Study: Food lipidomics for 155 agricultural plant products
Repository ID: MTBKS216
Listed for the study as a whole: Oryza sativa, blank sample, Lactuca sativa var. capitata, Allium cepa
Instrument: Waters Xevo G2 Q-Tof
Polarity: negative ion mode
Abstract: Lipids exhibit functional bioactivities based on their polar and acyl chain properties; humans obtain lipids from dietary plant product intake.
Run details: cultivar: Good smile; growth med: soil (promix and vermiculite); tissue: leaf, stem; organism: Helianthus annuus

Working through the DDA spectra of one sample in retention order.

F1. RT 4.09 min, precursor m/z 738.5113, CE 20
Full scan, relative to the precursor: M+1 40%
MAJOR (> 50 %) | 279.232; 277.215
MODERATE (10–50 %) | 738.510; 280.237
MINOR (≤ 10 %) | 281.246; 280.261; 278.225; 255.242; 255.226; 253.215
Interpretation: Ion C41H73NO8P-, likely [M-H]- of C41H74NO8P; structure open. Likely class: Glycerophospholipids.
Peak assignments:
738.510 precursor
281.246 C18H33O2-
279.232 C18H31O2-
277.215 C18H29O2-

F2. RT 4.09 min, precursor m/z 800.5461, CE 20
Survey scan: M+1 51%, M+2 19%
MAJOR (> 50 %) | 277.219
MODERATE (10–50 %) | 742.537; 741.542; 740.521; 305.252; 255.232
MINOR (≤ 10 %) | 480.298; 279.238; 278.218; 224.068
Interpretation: PC 16:0_18:3, C42H78NO8P, [M+HCOO]-; phosphatidylcholine by its class-specific fragments.
Peak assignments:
742.537 C41H77NO8P- loss of C2H2O2
741.542 C42H78O8P- loss of CHNO2
740.521 C41H75NO8P- loss of C2H4O2
277.219 C18H29O2-
255.232 C16H31O2-
224.068 C7H15NO5P-

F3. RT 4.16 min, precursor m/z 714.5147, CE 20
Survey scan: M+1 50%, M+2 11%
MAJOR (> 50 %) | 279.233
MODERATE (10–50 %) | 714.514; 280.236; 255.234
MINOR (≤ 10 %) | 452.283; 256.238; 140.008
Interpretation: Ion C39H73NO8P-, likely [M-H]- of C39H74NO8P; structure open.
Peak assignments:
714.514 precursor
279.233 C18H31O2-
255.234 C16H31O2-
